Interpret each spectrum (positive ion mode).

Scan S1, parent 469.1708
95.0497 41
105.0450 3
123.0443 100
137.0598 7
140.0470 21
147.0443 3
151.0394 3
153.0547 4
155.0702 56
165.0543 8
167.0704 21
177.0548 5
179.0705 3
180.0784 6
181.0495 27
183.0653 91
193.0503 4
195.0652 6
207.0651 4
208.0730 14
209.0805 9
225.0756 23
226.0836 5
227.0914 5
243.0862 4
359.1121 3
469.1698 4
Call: Peaks explained: 225.0756 C11H13O5+, 183.0653 C9H11O4+, 181.0495 C9H9O4+, 155.0702 C8H11O3+, 123.0443 C7H7O2+, 95.0497 C6H7O+. Ion C22H29O11+, likely [M+H]+ of C22H28O11; structure open. CE 27.5.
Structure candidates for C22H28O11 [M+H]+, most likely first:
COc1cc(C(=O)C(CO)Oc2c(OC)cc(C(O)C(O)CO)cc2OC)cc(OC)c1O (in silico), p=13%
not listed, p=87%

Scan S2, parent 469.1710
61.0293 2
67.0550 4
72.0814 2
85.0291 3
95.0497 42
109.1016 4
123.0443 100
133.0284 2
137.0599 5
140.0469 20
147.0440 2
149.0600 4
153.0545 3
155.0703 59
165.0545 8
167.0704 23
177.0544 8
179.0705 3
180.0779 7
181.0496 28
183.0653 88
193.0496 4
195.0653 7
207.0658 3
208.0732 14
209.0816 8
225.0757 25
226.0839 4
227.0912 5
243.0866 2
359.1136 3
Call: Ion C22H29O11+, likely [M+H]+ of C22H28O11; structure open. CE 27.5.
Structure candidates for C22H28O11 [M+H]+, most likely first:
COc1cc(C(=O)C(CO)Oc2c(OC)cc(C(O)C(O)CO)cc2OC)cc(OC)c1O (in silico), p=13%
not listed, p=87%

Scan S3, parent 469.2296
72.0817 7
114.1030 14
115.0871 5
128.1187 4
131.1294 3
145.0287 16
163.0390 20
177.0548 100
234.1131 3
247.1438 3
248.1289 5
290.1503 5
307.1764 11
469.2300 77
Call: Assigned ions: 177.0548 C10H9O3+, 163.0390 C9H7O3+, 145.0287 C9H5O2+, 114.1030 C5H12N3+. Ion C21H33N4O8+, likely [M+H]+ of C21H32N4O8; structure open. CE 27.5.
Structure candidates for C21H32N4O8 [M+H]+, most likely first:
COc1cc(C=CC(=O)NCCCCN=C(N)N)ccc1OC1OC(CO)C(O)C(O)C1O (in silico), p=16%
not listed, p=84%

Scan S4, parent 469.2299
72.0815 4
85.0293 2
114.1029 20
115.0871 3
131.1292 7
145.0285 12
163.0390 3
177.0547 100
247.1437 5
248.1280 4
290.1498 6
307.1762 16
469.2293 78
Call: Ion C21H33N4O8+, likely [M+H]+ of C21H32N4O8; structure open. Likely class: Cinnamic acids and derivatives. CE 27.5.
Structure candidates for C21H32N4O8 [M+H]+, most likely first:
COc1cc(C=CC(=O)NCCCCN=C(N)N)ccc1OC1OC(CO)C(O)C(O)C1O (in silico), p=16%
not listed, p=84%

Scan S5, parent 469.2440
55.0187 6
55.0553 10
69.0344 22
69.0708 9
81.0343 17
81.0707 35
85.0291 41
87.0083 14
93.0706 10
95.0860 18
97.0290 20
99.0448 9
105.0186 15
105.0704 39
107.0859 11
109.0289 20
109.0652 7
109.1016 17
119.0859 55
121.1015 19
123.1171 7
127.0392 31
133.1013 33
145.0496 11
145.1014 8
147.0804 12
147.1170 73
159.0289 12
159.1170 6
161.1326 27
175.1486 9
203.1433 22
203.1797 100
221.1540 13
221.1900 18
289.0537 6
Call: Fragment formulas: 203.1797 C15H23+, 147.1170 C11H15+. The ion is C24H37O9+. CE 27.5.

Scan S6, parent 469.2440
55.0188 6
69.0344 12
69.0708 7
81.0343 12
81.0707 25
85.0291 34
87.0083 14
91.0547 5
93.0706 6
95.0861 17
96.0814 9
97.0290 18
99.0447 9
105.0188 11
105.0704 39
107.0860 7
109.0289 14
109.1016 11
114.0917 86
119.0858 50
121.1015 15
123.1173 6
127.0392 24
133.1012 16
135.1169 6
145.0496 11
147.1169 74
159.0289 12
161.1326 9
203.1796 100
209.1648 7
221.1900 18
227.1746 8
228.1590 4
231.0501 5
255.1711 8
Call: The ion is C24H37O9+. CE 27.5.

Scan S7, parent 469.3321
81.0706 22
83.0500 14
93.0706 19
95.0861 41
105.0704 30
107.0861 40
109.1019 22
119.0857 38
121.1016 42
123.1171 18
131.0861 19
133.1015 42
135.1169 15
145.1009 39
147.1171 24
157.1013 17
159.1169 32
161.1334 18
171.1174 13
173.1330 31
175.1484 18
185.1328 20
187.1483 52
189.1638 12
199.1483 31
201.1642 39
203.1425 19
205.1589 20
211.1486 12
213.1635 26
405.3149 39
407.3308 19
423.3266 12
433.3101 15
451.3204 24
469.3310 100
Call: The ion is C30H45O4+. Likely class: Prenol lipids. CE 27.5.

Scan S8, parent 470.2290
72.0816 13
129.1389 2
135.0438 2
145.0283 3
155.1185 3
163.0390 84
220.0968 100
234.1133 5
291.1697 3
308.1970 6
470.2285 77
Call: Peaks explained: 220.0968 C12H14NO3+, 163.0390 C9H7O3+. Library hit: Di-caffeoyl-spermidine; C25H31N3O6; [M+H]+; O=C(C=Cc1ccc(O)c(O)c1)NCCCCNCCCNC(=O)C=Cc1ccc(O)c(O)c1. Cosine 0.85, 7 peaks. CE 27.5.

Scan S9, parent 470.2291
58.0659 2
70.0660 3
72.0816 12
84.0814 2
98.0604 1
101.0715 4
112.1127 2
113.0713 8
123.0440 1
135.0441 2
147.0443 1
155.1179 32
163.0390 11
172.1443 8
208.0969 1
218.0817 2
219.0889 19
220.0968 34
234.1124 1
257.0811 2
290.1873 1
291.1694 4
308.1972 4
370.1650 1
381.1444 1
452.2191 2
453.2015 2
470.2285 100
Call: Ion C25H32N3O6+, likely [M+H]+ of C25H31N3O6; structure open. CE 27.5.

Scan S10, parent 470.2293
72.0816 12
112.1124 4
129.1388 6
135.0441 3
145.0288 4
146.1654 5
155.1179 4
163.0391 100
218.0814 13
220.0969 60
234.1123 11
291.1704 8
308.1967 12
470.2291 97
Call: Diagnostic: 163.0391 caffeoyl acylium. C25H31N3O6, [M+H]+: Di-caffeoyl-spermidine or an isomer (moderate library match). O=C(C=Cc1ccc(O)c(O)c1)NCCCCNCCCNC(=O)C=Cc1ccc(O)c(O)c1. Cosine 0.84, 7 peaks. CE 27.5.

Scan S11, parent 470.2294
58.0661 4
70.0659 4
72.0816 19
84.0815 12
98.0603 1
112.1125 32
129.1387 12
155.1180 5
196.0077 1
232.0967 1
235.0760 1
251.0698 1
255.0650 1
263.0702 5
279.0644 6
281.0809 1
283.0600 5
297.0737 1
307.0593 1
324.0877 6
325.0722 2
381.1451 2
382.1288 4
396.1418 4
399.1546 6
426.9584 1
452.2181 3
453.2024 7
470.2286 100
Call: Ion C25H32N3O6+, likely [M+H]+ of C25H31N3O6; structure open. CE 27.5.

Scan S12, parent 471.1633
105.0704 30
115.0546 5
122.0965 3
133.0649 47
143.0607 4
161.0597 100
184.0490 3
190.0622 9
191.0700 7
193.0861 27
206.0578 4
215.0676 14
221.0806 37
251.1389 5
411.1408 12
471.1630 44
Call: Ion C23H28NaO9+, likely [M+Na]+ of C23H28O9; structure open. CE 27.5.
Structure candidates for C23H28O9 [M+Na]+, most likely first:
COc1cc(C(O)C(CO)Oc2c(OC)cc(C=CCOC(C)=O)cc2OC)ccc1O (in silico), p=10%
not listed, p=90%

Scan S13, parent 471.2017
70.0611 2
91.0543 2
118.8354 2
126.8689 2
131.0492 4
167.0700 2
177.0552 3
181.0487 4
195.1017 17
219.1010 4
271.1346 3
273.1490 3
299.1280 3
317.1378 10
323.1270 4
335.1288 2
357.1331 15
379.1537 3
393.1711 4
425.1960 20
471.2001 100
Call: The ion is C26H31O8+. CE 27.5.
Structure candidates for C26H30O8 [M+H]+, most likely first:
COc1cc2c(cc1OC)C(=O)C(C1C(=O)c3cc(OC)c(OC)cc3OC1(C)C)C(C)(C)O2, p=10%
not listed, p=90%

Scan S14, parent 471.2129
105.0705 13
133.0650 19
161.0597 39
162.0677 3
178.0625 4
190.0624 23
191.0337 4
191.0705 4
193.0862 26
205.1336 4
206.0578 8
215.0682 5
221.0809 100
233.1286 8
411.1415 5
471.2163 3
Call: Ion C25H31N2O7+, likely [M+H]+ of C25H30N2O7; structure open. Likely class: Carboxylic acids and derivatives. CE 27.5.

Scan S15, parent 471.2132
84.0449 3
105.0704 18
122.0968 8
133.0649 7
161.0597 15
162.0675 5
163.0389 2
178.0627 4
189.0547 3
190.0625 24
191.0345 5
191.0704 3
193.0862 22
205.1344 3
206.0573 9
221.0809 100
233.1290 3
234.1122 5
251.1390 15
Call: The ion is C25H31N2O7+. Likely class: Carboxylic acids and derivatives. CE 27.5.

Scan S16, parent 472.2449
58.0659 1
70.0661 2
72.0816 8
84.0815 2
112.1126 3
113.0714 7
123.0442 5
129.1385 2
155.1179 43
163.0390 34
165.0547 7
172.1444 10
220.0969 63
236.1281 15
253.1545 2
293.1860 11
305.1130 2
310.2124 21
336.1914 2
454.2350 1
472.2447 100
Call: Peaks explained: 220.0969 C12H14NO3+, 155.1179 C8H15N2O+. Ion C25H34N3O6+, likely [M+H]+ of C25H33N3O6; structure open. CE 27.5.
Structure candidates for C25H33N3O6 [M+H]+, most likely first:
O=C(C=Cc1ccc(O)c(O)c1)NCCCNCCCCNC(=O)CCc1ccc(O)c(O)c1, p=44%
not listed, p=56%

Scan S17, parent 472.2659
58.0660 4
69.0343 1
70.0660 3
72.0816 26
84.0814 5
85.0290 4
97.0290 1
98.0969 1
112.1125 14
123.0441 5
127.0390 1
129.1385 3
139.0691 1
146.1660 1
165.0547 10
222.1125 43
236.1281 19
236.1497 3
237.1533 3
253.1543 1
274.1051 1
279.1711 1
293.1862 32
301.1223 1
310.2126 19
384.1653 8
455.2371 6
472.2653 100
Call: Main product ions: 310.2126 C16H28N3O3+, 293.1862 C16H25N2O3+, 236.1281 C13H18NO3+, 222.1125 C12H16NO3+, 112.1125 C7H14N+, 72.0816 C4H10N+. Ion C22H38N3O8+, likely [M+H]+ of C22H37N3O8; structure open. Likely class: Phenols. CE 27.5.
Structure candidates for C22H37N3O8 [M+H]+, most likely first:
NCCCNCCCCNC(=O)CCc1ccc(OC2OC(CO)C(O)C(O)C2O)c(O)c1 (in silico), p=9%
NCCCNCCCCNC(=O)CCc1ccc(O)c(OC2OC(CO)C(O)C(O)C2O)c1 (in silico), p=4%
not listed, p=87%

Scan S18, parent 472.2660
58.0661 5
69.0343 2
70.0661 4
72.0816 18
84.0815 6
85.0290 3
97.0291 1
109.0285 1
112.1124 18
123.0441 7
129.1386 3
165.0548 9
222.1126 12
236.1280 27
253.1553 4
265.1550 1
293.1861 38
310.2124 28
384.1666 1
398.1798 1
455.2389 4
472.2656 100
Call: Ion C22H38N3O8+, likely [M+H]+ of C22H37N3O8; structure open. CE 27.5.
Structure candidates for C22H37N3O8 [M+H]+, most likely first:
NCCCNCCCCNC(=O)CCc1ccc(OC2OC(CO)C(O)C(O)C2O)c(O)c1 (in silico), p=9%
NCCCNCCCCNC(=O)CCc1ccc(O)c(OC2OC(CO)C(O)C(O)C2O)c1 (in silico), p=4%
not listed, p=87%

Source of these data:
Organism listed for the study: Selaginella moellendorffii
MS platform: Q Exactive
Data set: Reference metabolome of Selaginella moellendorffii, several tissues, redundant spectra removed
